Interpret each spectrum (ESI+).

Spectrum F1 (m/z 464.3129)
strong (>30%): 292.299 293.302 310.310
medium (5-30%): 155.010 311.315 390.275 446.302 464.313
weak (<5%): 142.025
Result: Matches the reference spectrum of LPE O-18:2: C23H46NO6P, ion [M+H]+. The chain is known only by its carbons and double bonds. Class: ether lysophosphatidylethanolamine. Retention time: 544 s.

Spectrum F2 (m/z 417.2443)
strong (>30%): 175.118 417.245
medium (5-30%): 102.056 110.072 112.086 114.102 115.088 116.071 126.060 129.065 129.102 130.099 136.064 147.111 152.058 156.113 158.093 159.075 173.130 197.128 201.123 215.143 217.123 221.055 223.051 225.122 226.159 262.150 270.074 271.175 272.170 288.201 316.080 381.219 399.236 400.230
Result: C17H33N6O6+; most likely C17H32N6O6 as [M+H]+. No structure assigned. Likely class: Polypeptides. Retention time: 40 s.

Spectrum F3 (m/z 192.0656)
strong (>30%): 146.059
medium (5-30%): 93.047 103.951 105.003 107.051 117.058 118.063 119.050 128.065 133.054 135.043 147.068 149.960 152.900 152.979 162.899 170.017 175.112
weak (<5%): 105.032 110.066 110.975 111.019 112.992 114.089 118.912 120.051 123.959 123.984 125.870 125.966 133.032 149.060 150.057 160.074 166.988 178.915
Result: C10H10NO3+; most likely C10H9NO3 as [M+H]+. No structure assigned. Likely class: Indoles and derivatives. Retention time: 79 s.

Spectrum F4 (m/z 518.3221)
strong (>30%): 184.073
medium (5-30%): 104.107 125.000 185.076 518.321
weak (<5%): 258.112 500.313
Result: Level 3: LPC 18:3 | C26H48NO7P | [M+H]+. The chain is known only by its carbons and double bonds. Retention time: 485 s.

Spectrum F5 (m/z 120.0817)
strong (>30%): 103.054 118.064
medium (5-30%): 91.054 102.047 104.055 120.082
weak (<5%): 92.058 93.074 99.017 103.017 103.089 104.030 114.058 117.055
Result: The ion is C8H10N+. Retention time: 34 s.

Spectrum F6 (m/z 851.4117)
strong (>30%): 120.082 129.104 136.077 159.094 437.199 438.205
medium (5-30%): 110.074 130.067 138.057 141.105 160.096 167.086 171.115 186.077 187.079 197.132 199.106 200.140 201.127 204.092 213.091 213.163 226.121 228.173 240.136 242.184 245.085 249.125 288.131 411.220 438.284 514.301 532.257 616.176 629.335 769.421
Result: No confident match or formula. Retention time: 470 s.

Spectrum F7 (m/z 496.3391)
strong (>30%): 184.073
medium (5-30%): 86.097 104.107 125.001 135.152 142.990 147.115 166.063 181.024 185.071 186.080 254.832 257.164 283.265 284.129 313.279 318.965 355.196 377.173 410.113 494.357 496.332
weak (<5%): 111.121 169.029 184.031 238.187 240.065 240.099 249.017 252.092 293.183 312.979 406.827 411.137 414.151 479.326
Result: lysophosphatidylcholine; LPC 16:0; C24H50NO7P; [M+H]+. Retention time: 561 s.

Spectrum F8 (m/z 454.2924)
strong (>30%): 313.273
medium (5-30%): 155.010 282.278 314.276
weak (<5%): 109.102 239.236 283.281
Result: LPE 16:0, C21H44NO7P, [M+H]+; lysophosphatidylethanolamine by its class-specific fragments. The spectrum gives chain length, not branching or attachment site. Retention time: 517 s.

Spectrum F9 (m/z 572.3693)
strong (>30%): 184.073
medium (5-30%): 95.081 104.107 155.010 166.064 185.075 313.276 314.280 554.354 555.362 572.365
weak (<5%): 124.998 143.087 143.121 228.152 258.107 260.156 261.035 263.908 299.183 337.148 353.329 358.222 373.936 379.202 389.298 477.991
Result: Lipid: LPC 22:4 (C30H54NO7P, [M+H]+). The chain is known only by its carbons and double bonds. Retention time: 546 s.

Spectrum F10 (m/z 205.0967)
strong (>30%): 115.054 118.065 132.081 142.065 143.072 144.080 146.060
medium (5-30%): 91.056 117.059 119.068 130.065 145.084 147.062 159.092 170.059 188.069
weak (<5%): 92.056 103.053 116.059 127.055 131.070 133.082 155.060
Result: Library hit: Tryptophan; C11H12N2O2; [M+H]+; c1ccc2[nH]cc(CC(N)C(=O)O)c2c1. Retention time: 39 s.

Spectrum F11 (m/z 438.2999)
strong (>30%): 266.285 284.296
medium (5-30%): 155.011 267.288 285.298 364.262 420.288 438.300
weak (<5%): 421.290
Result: Tentative: LPE O-16:1 (C21H44NO6P, [M+H]+). The chain is known only by its carbons and double bonds. (ether lysophosphatidylethanolamine). Retention time: 530 s.

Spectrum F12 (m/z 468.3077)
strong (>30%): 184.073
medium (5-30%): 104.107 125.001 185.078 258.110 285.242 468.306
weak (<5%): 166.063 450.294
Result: Lipid: LPC 14:0 (C22H46NO7P, [M+H]+). Retention time: 474 s.

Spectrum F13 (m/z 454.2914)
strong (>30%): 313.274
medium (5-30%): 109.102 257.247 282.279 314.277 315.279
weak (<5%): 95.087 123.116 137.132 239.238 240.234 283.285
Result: LPE 16:0, C21H44NO7P, [M+H]+; lysophosphatidylethanolamine by its class-specific fragments. Retention time: 511 s.

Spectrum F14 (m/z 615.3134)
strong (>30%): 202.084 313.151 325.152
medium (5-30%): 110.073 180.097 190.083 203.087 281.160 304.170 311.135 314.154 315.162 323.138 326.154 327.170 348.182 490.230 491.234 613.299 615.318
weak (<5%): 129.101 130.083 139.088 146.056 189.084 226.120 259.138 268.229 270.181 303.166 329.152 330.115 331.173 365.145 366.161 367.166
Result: C33H44N4NaO6+; most likely C33H44N4O6 as [M+Na]+. No structure assigned. Retention time: 424 s.
Chance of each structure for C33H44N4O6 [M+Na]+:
CCC1=C(C)C(Cc2[nH]c(Cc3[nH]c(CC4NC(=O)C(CC)=C4C)c(C)c3CCC(=O)O)c(CCC(=O)O)c2C)NC1=O (0.27)
Urobilinogen, CCC1=C(C)C(Cc2[nH]c(Cc3[nH]c(CC4NC(=O)C(C)=C4CC)c(C)c3CCC(=O)O)c(CCC(=O)O)c2C)NC1=O (0.26)
not listed (0.47)

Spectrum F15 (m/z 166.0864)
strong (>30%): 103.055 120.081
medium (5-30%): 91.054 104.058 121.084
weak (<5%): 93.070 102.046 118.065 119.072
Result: The ion is C9H12NO2+. Retention time: 33 s.

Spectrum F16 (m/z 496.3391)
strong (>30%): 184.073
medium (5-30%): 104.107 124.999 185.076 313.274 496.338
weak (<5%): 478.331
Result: LPC 16:0, C24H50NO7P, [M+H]+; lysophosphatidylcholine by its class-specific fragments. Retention time: 542 s.

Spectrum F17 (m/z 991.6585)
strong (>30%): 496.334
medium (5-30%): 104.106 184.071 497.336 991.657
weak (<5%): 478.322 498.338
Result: The ion is C48H101N2O14P2+. Likely class: Glycerophospholipids. Retention time: 520 s.

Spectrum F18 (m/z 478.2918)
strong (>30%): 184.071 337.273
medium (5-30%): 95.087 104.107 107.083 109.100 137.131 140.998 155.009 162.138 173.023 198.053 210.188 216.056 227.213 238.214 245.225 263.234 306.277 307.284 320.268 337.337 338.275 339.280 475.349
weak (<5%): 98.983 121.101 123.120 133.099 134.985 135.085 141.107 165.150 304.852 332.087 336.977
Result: The ion is C23H45NO7P+. Likely class: Glycerophospholipids. Retention time: 504 s.

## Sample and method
Sample origin: Homo sapiens
Acquired on: maXis
Study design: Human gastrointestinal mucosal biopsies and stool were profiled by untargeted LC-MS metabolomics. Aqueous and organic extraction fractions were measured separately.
Method: aqueous extract, maXis
Material: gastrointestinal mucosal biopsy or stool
Data set: Human dataset
Keywords: Human, Gastrointestinal tract
